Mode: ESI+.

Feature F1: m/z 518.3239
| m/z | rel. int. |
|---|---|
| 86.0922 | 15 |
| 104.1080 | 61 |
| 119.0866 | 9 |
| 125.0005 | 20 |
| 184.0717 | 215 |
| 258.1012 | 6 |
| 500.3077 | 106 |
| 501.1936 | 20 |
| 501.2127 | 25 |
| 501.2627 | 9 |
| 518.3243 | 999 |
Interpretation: lysophosphatidylcholine; LPC 18:3; C26H48NO7P; [M+H]+. Observed at 65 s.
Assigned peaks: 104.1080 C5H14NO+; 119.0866 C9H11+; 125.0005 C2H6O4P+; 518.3243 C26H49NO7P+ precursor

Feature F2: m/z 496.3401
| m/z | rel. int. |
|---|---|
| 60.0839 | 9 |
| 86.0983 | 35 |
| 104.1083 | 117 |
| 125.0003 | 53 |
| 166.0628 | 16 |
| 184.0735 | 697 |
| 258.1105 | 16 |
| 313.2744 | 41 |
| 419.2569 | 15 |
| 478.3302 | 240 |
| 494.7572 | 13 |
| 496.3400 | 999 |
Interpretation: Lipid: LPC 16:0 (C24H50NO7P, [M+H]+). Observed at 89 s.
Assigned peaks: 104.1083 C5H14NO+; 125.0003 C2H6O4P+; 184.0735 C5H15NO4P+; 313.2744 C19H37O3+ (C5H14NO4P lost); 478.3302 C24H49NO6P+ (H2O lost); 496.3400 C24H51NO7P+ precursor

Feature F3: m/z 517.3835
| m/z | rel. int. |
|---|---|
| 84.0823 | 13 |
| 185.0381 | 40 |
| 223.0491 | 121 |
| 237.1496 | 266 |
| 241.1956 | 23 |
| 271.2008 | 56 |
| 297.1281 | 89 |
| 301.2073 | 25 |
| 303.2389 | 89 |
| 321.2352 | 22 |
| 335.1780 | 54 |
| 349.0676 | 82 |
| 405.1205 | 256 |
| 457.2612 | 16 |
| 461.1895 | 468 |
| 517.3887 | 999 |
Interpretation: Unknown. Observed at 135 s.

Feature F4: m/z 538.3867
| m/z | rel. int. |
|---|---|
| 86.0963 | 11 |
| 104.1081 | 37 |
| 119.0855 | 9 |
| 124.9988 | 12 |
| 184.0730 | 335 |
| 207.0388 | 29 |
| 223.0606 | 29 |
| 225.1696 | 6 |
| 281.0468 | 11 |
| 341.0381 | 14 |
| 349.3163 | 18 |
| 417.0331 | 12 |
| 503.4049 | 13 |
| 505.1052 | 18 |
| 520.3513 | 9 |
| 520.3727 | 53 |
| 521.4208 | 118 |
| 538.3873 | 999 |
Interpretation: Lipid: LPC 19:0 (C27H56NO7P, [M+H]+). Observed at 158 s.
Assigned peaks: 104.1081 C5H14NO+; 184.0730 C5H15NO4P+; 538.3873 C27H57NO7P+ precursor

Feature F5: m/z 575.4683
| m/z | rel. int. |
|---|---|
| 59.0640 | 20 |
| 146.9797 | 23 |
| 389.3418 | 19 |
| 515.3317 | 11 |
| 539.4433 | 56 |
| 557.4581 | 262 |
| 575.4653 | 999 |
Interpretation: Tentative composition C36H63O5+. Confidence 0.72. Observed at 184 s.
Assigned peaks: 389.3418 C26H45O2+ (C10H18O3 lost); 539.4433 C36H59O3+ (2 H2O lost); 557.4581 C36H61O4+ (H2O lost); 575.4653 C36H63O5+ precursor

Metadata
Method: positive ion mode
Run type: pooled QC
Dataset: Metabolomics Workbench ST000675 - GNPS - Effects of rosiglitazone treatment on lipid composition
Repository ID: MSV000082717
